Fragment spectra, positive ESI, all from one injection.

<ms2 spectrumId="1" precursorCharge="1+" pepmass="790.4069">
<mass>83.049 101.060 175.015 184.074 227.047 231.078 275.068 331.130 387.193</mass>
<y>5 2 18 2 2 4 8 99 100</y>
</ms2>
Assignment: Not annotated. tR 10.4 min.

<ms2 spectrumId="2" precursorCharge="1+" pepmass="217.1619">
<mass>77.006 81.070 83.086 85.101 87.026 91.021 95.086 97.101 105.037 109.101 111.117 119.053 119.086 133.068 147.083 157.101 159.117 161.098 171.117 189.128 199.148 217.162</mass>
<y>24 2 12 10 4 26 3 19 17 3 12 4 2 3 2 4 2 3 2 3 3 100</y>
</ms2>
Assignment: Ion C12H25OS+, likely [M+H]+ of C12H24OS; structure open. Confidence 0.91. tR 10.3 min.
Peak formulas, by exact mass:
- 77.006: C2H5OS+
- 81.070: C6H9+
- 83.086: C6H11+
- 85.101: C6H13+
- 87.026: C4H7S+
- 91.021: C3H7OS+
- 95.086: C7H11+
- 97.101: C7H13+
- 105.037: C4H9OS+
- 109.101: C8H13+
- 111.117: C8H15+
- 119.053: C5H11OS+ (loss of C7H14)
- 133.068: C6H13OS+ (loss of C6H12)
- 147.083: C7H15OS+ (loss of C5H10)
- 217.162: precursor

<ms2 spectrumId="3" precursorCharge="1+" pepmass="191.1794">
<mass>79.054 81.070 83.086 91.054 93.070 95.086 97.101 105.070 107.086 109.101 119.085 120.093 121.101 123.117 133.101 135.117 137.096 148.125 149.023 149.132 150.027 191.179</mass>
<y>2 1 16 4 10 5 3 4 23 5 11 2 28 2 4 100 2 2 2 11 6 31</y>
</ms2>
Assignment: Composition C14H23+; not identified further. Confidence 1.00. tR 10.4 min.
Peak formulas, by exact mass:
- 83.086: C6H11+
- 91.054: C7H7+
- 93.070: C7H9+ (loss of C7H14)
- 95.086: C7H11+ (loss of C7H12)
- 107.086: C8H11+ (loss of C6H12)
- 109.101: C8H13+ (loss of C6H10)
- 119.085: C9H11+ (loss of C5H12)
- 121.101: C9H13+ (loss of C5H10)
- 135.117: C10H15+ (loss of C4H8)
- 149.132: C11H17+ (loss of C3H6)
- 191.179: precursor

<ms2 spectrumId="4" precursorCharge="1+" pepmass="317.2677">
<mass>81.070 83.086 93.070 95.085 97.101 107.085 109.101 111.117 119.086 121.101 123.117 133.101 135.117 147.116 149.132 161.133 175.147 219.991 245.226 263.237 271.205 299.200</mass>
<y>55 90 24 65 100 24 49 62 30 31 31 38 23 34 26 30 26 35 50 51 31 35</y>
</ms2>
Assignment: Ion C18H37O4+, likely [M+H]+ of C18H36O4; structure open. Class: Fatty Acyls. Confidence 0.97. tR 10.4 min.
Peak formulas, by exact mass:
- 81.070: C6H9+
- 83.086: C6H11+
- 93.070: C7H9+
- 95.085: C7H11+
- 97.101: C7H13+
- 107.085: C8H11+
- 109.101: C8H13+
- 111.117: C8H15+
- 119.086: C9H11+
- 121.101: C9H13+
- 123.117: C9H15+
- 133.101: C10H13+
- 135.117: C10H15+
- 147.116: C11H15+
- 149.132: C11H17+
- 161.133: C12H17+
- 245.226: C18H29+ (loss of H8O4)
- 263.237: C18H31O+ (loss of 3 H2O)

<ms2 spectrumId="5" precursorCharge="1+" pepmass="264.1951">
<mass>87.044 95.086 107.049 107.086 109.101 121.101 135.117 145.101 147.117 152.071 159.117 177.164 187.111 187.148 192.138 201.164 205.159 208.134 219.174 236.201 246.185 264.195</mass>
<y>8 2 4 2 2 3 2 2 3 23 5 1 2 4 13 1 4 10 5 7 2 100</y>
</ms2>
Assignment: Composition C16H26NO2+; not identified further. Confidence 0.99. tR 10.1 min.
Peak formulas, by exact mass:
- 87.044: C4H7O2+
- 95.086: C7H11+
- 107.049: C7H7O+
- 107.086: C8H11+
- 109.101: C8H13+
- 121.101: C9H13+
- 135.117: C10H15+
- 145.101: C11H13+
- 147.117: C11H15+
- 152.071: C8H10NO2+
- 159.117: C12H15+
- 177.164: C13H21+ (loss of C3H5NO2)
- 187.111: C13H15O+ (loss of C3H11NO)
- 187.148: C14H19+ (loss of C2H7NO2)
- 192.138: C12H18NO+ (loss of C4H8O)
- 201.164: C15H21+ (loss of CH5NO2)
- 205.159: C14H21O+ (loss of C2H5NO)
- 208.134: C12H18NO2+ (loss of C4H8)
- 219.174: C15H23O+ (loss of CH3NO)
- 236.201: C15H26NO+ (loss of CO)
- 246.185: C16H24NO+ (loss of H2O)
- 264.195: precursor

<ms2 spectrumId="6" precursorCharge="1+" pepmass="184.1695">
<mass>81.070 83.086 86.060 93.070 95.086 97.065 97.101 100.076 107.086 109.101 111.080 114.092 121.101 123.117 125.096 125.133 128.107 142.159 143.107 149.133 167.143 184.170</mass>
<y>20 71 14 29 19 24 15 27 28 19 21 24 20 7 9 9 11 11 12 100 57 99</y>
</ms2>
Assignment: Composition C11H22NO+; not identified further. Confidence 1.00. tR 10.3 min.
Possible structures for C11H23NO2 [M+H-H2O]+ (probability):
- 3-hydroxyundecanamide, CCCCCCCCC(O)CC(N)=O, p=0.05
- not listed, p=0.95
Peak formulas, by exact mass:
- 81.070: C6H9+
- 83.086: C6H11+
- 86.060: C4H8NO+ (loss of C7H14)
- 93.070: C7H9+ (loss of C4H13NO)
- 95.086: C7H11+ (loss of C4H11NO)
- 97.065: C6H9O+ (loss of C5H13N)
- 97.101: C7H13+ (loss of C4H9NO)
- 100.076: C5H10NO+ (loss of C6H12)
- 107.086: C8H11+ (loss of C3H11NO)
- 109.101: C8H13+ (loss of C3H9NO)
- 111.080: C7H11O+ (loss of C4H11N)
- 114.092: C6H12NO+ (loss of C5H10)
- 121.101: C9H13+ (loss of C2H9NO)
- 123.117: C9H15+ (loss of C2H7NO)
- 125.096: C8H13O+ (loss of C3H9N)
- 125.133: C9H17+ (loss of C2H5NO)
- 128.107: C7H14NO+ (loss of C4H8)
- 142.159: C9H20N+ (loss of C2H2O)
- 149.133: C11H17+ (loss of H2O + NH3)
- 167.143: C11H19O+ (loss of NH3)
- 184.170: precursor

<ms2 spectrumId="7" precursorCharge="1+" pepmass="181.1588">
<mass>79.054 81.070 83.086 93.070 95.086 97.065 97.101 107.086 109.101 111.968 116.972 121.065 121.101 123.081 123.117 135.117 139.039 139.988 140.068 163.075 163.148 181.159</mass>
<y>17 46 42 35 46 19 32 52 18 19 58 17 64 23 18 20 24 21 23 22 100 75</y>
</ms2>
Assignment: Composition C12H21O+; not identified further. Confidence 1.00. tR 10.2 min.
Peak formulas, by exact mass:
- 79.054: C6H7+
- 81.070: C6H9+
- 83.086: C6H11+ (loss of C6H10O)
- 93.070: C7H9+ (loss of C5H12O)
- 95.086: C7H11+ (loss of C5H10O)
- 97.065: C6H9O+ (loss of C6H12)
- 97.101: C7H13+ (loss of C5H8O)
- 107.086: C8H11+ (loss of C4H10O)
- 109.101: C8H13+ (loss of C4H8O)
- 121.101: C9H13+ (loss of C3H8O)
- 123.081: C8H11O+ (loss of C4H10)
- 123.117: C9H15+ (loss of C3H6O)
- 135.117: C10H15+ (loss of C2H6O)
- 163.148: C12H19+ (loss of H2O)
- 181.159: precursor

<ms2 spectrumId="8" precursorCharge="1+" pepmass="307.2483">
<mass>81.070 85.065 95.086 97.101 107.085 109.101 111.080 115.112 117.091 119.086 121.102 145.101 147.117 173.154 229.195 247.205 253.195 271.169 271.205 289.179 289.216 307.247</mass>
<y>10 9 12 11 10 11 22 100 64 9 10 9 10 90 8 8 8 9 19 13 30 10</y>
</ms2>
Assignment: Ion C16H35O5+, likely [M+H]+ of C16H34O5; structure open. Class: Organooxygen compounds. Confidence 0.96. tR 10.1 min.
Peak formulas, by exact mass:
- 81.070: C6H9+
- 85.065: C5H9O+
- 95.086: C7H11+
- 97.101: C7H13+
- 107.085: C8H11+
- 109.101: C8H13+
- 111.080: C7H11O+
- 115.112: C7H15O+
- 117.091: C6H13O2+
- 119.086: C9H11+
- 121.102: C9H13+
- 145.101: C11H13+
- 147.117: C11H15+
- 173.154: C10H21O2+
- 307.247: precursor

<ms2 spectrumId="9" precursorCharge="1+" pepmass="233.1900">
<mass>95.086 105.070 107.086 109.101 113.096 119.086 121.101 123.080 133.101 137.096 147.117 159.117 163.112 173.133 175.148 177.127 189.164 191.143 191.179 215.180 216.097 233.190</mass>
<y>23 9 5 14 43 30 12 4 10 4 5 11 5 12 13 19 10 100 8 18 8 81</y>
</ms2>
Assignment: Composition C16H25O+; not identified further. Confidence 1.00. tR 10.3 min.
Peak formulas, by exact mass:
- 95.086: C7H11+
- 105.070: C8H9+
- 107.086: C8H11+
- 109.101: C8H13+
- 113.096: C7H13O+
- 119.086: C9H11+
- 121.101: C9H13+
- 123.080: C8H11O+
- 133.101: C10H13+
- 137.096: C9H13O+ (loss of C7H12)
- 147.117: C11H15+ (loss of C5H10O)
- 159.117: C12H15+ (loss of C4H10O)
- 163.112: C11H15O+ (loss of C5H10)
- 173.133: C13H17+ (loss of C3H8O)
- 175.148: C13H19+ (loss of C3H6O)
- 177.127: C12H17O+ (loss of C4H8)
- 189.164: C14H21+ (loss of C2H4O)
- 191.143: C13H19O+ (loss of C3H6)
- 191.179: C14H23+ (loss of C2H2O)
- 215.180: C16H23+ (loss of H2O)
- 233.190: precursor

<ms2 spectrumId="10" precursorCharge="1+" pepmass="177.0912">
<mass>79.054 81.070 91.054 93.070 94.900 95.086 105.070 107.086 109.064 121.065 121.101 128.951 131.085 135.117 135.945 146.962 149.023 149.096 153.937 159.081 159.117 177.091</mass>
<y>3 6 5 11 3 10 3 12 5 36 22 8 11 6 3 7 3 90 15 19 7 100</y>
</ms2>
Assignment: Composition C11H13O2+; not identified further. Confidence 0.99. tR 10.0 min.
Peak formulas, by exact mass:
- 81.070: C6H9+ (loss of C5H4O2)
- 91.054: C7H7+ (loss of C4H6O2)
- 93.070: C7H9+ (loss of C4H4O2)
- 95.086: C7H11+ (loss of C4H2O2)
- 107.086: C8H11+ (loss of C3H2O2)
- 109.064: C7H9O+ (loss of C4H4O)
- 121.065: C8H9O+ (loss of C3H4O)
- 121.101: C9H13+ (loss of C2O2)
- 131.085: C10H11+ (loss of CH2O2)
- 149.096: C10H13O+ (loss of CO)
- 159.081: C11H11O+ (loss of H2O)
- 177.091: precursor

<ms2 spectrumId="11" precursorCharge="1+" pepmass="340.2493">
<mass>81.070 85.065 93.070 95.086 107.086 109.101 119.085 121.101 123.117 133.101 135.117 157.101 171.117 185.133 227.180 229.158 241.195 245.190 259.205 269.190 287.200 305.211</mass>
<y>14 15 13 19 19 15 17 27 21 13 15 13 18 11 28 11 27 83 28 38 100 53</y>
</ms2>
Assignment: Ion C19H34NO4+, likely [M+NH4]+ of C19H30O4; structure open. Confidence 0.95. tR 10.1 min.
Peak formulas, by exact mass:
- 81.070: C6H9+
- 85.065: C5H9O+
- 93.070: C7H9+
- 95.086: C7H11+
- 107.086: C8H11+
- 109.101: C8H13+
- 119.085: C9H11+
- 121.101: C9H13+
- 123.117: C9H15+
- 133.101: C10H13+
- 135.117: C10H15+
- 157.101: C12H13+
- 171.117: C13H15+
- 185.133: C14H17+
- 227.180: C17H23+
- 229.158: C16H21O+
- 241.195: C18H25+ (loss of CH9NO4)
- 245.190: C17H25O+ (loss of C2H9NO3)
- 259.205: C18H27O+ (loss of CH7NO3)
- 269.190: C19H25O+ (loss of H9NO3)
- 287.200: C19H27O2+ (loss of 2 H2O + NH3)
- 305.211: C19H29O3+ (loss of H2O + NH3)

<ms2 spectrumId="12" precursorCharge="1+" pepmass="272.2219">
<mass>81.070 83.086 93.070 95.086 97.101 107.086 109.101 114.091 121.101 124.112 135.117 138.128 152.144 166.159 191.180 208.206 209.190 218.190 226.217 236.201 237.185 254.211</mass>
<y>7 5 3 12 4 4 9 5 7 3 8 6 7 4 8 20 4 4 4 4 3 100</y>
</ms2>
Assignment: Ion C15H30NO3+, likely [M+H]+ of C15H29NO3; structure open. Confidence 0.98. tR 10.1 min.
Possible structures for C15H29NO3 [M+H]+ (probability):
- 15-amino-15-oxopentadecanoic acid, NC(=O)CCCCCCCCCCCCCC(=O)O (in silico), p=0.16
- not listed, p=0.84
Peak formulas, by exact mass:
- 81.070: C6H9+
- 83.086: C6H11+
- 95.086: C7H11+
- 109.101: C8H13+
- 114.091: C6H12NO+
- 121.101: C9H13+
- 135.117: C10H15+
- 138.128: C9H16N+
- 152.144: C10H18N+
- 166.159: C11H20N+
- 191.180: C14H23+ (loss of CH7NO3)
- 208.206: C14H26N+ (loss of CH2O2 + H2O)
- 209.190: C14H25O+ (loss of CH5NO2)
- 226.217: C14H28NO+ (loss of CH2O2)
- 236.201: C15H26NO+ (loss of 2 H2O)
- 254.211: C15H28NO2+ (loss of H2O)

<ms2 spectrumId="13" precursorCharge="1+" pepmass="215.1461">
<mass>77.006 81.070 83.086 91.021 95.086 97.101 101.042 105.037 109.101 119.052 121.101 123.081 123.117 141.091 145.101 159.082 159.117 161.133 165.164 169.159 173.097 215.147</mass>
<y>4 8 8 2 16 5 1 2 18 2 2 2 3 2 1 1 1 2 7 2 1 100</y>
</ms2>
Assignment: Ion C12H23OS+, likely [M+H]+ of C12H22OS; structure open. Confidence 0.90. tR 10.2 min.
Peak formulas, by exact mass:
- 77.006: C2H5OS+
- 81.070: C6H9+
- 83.086: C6H11+
- 91.021: C3H7OS+
- 95.086: C7H11+
- 97.101: C7H13+
- 101.042: C5H9S+
- 105.037: C4H9OS+
- 109.101: C8H13+
- 119.052: C5H11OS+ (loss of C7H12)
- 121.101: C9H13+ (loss of C3H10OS)
- 123.081: C8H11O+ (loss of C4H12S)
- 123.117: C9H15+ (loss of C3H8OS)
- 161.133: C12H17+ (loss of H6OS)
- 165.164: C12H21+ (loss of H2OS)
- 169.159: C11H21O+ (loss of CH2S)
- 215.147: precursor

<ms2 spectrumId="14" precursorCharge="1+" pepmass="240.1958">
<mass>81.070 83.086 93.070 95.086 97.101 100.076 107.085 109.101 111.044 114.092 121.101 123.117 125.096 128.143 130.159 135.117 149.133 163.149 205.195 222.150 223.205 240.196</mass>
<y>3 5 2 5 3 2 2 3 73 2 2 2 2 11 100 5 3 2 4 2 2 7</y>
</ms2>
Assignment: Ion C14H26NO2+, likely [M+H]+ of C14H25NO2; structure open. Confidence 0.90. tR 10.0 min.
Possible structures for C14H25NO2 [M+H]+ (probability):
- [5-[(octylamino)methyl]furan-2-yl]methanol, CCCCCCCCNCc1ccc(CO)o1, p=0.45
- [5-[(dibutylamino)methyl]furan-2-yl]methanol, CCCCN(CCCC)Cc1ccc(CO)o1, p=0.24
- [5-[[bis(2-methylpropyl)amino]methyl]furan-2-yl]methanol, CC(C)CN(Cc1ccc(CO)o1)CC(C)C, p=0.04
- not listed, p=0.27
Peak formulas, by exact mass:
- 83.086: C6H11+
- 95.086: C7H11+
- 111.044: C6H7O2+
- 128.143: C8H18N+
- 130.159: C8H20N+
- 135.117: C10H15+
- 240.196: precursor

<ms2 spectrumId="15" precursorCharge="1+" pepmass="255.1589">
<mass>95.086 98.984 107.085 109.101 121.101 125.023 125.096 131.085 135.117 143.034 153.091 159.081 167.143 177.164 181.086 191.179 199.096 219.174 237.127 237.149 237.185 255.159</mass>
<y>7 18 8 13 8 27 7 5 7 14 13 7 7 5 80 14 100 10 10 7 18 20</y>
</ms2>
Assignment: Ion C14H23O4+, likely [M+H]+ of C14H22O4; structure open. Confidence 0.94. tR 10.3 min.
Peak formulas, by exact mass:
- 95.086: C7H11+
- 107.085: C8H11+
- 109.101: C8H13+
- 121.101: C9H13+
- 125.023: C6H5O3+
- 125.096: C8H13O+
- 131.085: C10H11+
- 135.117: C10H15+
- 143.034: C6H7O4+
- 153.091: C9H13O2+
- 159.081: C11H11O+ (loss of C3H12O3)
- 167.143: C11H19O+ (loss of C3H4O3)
- 177.164: C13H21+ (loss of CH2O4)
- 181.086: C10H13O3+ (loss of C4H10O)
- 199.096: C10H15O4+ (loss of C4H8)
- 237.149: C14H21O3+ (loss of H2O)
- 255.159: precursor

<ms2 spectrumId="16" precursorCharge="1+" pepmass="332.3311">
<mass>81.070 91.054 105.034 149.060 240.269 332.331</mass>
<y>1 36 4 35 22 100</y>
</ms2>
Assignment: Composition C23H42N+; not identified further. Class: Benzene and substituted derivatives. Confidence 1.00. tR 10.0 min.
Peak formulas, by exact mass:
- 91.054: C7H7+
- 240.269: C16H34N+ (loss of C7H8)
- 332.331: precursor

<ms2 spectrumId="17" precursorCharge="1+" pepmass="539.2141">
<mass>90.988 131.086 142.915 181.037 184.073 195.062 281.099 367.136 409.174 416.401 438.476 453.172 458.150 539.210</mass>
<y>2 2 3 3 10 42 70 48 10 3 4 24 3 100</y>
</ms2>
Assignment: Composition C24H36NaO12+; not identified further. Confidence 1.00. tR 10.4 min.
Peak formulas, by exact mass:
- 184.073: C9H12O4+•
- 195.062: C8H12NaO4+
- 281.099: C12H18NaO6+
- 367.136: C16H24NaO8+
- 453.172: C20H30NaO10+ (loss of C4H6O2)
- 539.210: precursor

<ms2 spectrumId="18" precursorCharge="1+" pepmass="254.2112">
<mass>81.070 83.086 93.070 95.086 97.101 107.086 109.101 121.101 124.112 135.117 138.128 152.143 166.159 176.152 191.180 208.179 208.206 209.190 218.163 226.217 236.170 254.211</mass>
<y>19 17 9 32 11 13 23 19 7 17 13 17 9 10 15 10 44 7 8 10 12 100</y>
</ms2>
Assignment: Composition C15H28NO2+; not identified further. Confidence 0.99. tR 10.1 min.
Peak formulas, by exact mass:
- 81.070: C6H9+
- 83.086: C6H11+
- 93.070: C7H9+
- 95.086: C7H11+
- 97.101: C7H13+
- 107.086: C8H11+
- 109.101: C8H13+
- 121.101: C9H13+
- 124.112: C8H14N+
- 135.117: C10H15+
- 138.128: C9H16N+
- 152.143: C10H18N+
- 166.159: C11H20N+ (loss of C4H8O2)
- 191.180: C14H23+ (loss of CH5NO2)
- 208.206: C14H26N+ (loss of CH2O2)
- 209.190: C14H25O+ (loss of CH3NO)
- 226.217: C14H28NO+ (loss of CO)
- 254.211: precursor

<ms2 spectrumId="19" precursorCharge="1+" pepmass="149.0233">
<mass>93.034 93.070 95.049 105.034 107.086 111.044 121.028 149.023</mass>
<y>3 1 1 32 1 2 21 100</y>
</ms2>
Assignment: Composition C8H5O3+; not identified further. Confidence 1.00. tR 10.2 min.
Peak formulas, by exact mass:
- 93.034: C6H5O+ (loss of C2O2)
- 105.034: C7H5O+ (loss of CO2)
- 121.028: C7H5O2+ (loss of CO)
- 149.023: precursor

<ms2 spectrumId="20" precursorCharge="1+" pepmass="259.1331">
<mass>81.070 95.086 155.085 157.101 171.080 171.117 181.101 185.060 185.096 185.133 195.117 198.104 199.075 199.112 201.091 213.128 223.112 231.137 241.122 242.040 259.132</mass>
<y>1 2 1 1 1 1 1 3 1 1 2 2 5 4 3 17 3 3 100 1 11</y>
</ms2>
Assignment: Composition C16H19O3+; not identified further. Confidence 0.99. tR 10.0 min.
Peak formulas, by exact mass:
- 199.075: C13H11O2+ (loss of C3H8O)
- 213.128: C15H17O+ (loss of CH2O2)
- 241.122: C16H17O2+ (loss of H2O)
- 259.132: precursor

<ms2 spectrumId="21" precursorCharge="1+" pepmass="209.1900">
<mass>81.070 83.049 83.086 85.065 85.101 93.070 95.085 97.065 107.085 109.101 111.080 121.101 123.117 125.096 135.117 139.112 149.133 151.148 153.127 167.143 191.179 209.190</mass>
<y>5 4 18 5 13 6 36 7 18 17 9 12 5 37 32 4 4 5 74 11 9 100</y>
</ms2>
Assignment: Composition C14H25O+; not identified further. Confidence 1.00. tR 10.4 min.
Possible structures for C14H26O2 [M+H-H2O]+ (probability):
- 2,4,7,9-Tetramethyl-5-decyne-4,7-diol, CC(C)CC(C)(O)C#CC(C)(O)CC(C)C, p=0.30
- not listed, p=0.70
Peak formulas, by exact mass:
- 81.070: C6H9+
- 83.049: C5H7O+
- 83.086: C6H11+
- 85.065: C5H9O+
- 85.101: C6H13+
- 93.070: C7H9+
- 95.085: C7H11+
- 97.065: C6H9O+
- 107.085: C8H11+
- 109.101: C8H13+
- 111.080: C7H11O+ (loss of C7H14)
- 121.101: C9H13+ (loss of C5H12O)
- 123.117: C9H15+ (loss of C5H10O)
- 125.096: C8H13O+ (loss of C6H12)
- 135.117: C10H15+ (loss of C4H10O)
- 139.112: C9H15O+ (loss of C5H10)
- 149.133: C11H17+ (loss of C3H8O)
- 151.148: C11H19+ (loss of C3H6O)
- 153.127: C10H17O+ (loss of C4H8)
- 167.143: C11H19O+ (loss of C3H6)
- 191.179: C14H23+ (loss of H2O)
- 209.190: precursor

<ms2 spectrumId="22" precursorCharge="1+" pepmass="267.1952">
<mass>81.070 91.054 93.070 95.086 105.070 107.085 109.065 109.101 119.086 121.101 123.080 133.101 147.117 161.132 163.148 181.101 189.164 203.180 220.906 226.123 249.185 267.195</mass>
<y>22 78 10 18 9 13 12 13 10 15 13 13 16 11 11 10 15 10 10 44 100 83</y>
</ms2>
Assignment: Composition C16H27O3+; not identified further. Confidence 1.00. tR 10.2 min.
Peak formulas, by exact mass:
- 81.070: C6H9+
- 91.054: C7H7+
- 93.070: C7H9+
- 95.086: C7H11+
- 105.070: C8H9+
- 107.085: C8H11+
- 109.065: C7H9O+
- 109.101: C8H13+
- 119.086: C9H11+
- 121.101: C9H13+
- 123.080: C8H11O+
- 133.101: C10H13+
- 147.117: C11H15+
- 161.132: C12H17+
- 163.148: C12H19+
- 189.164: C14H21+ (loss of C2H6O3)
- 203.180: C15H23+ (loss of CH2O2 + H2O)
- 249.185: C16H25O2+ (loss of H2O)
- 267.195: precursor

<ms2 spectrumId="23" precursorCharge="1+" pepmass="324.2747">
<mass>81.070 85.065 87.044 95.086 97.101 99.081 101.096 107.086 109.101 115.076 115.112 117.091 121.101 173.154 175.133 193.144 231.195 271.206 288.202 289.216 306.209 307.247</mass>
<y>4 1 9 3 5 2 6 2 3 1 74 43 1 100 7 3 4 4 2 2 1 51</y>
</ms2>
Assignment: Ion C16H38NO5+, likely [M+NH4]+ of C16H34O5; structure open. Class: Organooxygen compounds. Confidence 0.99. tR 10.1 min.
Possible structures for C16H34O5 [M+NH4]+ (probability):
- CCCCOCC(C)OCC(C)OCC(C)OCC(C)O, p=0.45
- 3-[3-[3-(3-butoxypropoxy)propoxy]propoxy]propan-1-ol, CCCCOCCCOCCCOCCCOCCCO, p=0.16
- 2-[2-[2-(2-butoxypropoxy)propoxy]propoxy]propan-1-ol, CCCCOC(C)COC(C)COC(C)COC(C)CO, p=0.04
- not listed, p=0.35
Peak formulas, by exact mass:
- 81.070: C6H9+
- 87.044: C4H7O2+
- 97.101: C7H13+
- 101.096: C6H13O+
- 115.112: C7H15O+
- 117.091: C6H13O2+
- 173.154: C10H21O2+
- 175.133: C9H19O3+
- 307.247: C16H35O5+ (loss of NH3)

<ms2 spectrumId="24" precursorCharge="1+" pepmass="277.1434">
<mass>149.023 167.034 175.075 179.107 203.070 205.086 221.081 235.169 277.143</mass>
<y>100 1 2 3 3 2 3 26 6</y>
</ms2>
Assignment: Composition C16H21O4+; not identified further. Class: Benzene and substituted derivatives. Confidence 0.98. tR 10.2 min.
Peak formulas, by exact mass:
- 149.023: C8H5O3+
- 277.143: precursor

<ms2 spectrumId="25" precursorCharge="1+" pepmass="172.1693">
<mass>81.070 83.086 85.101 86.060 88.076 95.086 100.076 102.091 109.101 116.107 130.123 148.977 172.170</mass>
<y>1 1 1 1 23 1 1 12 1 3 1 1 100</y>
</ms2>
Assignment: Ion C10H22NO+, likely [M+H]+ of C10H21NO; structure open. Confidence 1.00. tR 10.4 min.
Possible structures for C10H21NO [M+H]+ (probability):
- Decanamide, CCCCCCCCCC(N)=O, p=0.20
- not listed, p=0.80
Peak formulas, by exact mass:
- 85.101: C6H13+ (loss of C4H9NO)
- 88.076: C4H10NO+ (loss of C6H12)
- 102.091: C5H12NO+ (loss of C5H10)
- 116.107: C6H14NO+ (loss of C4H8)
- 172.170: precursor
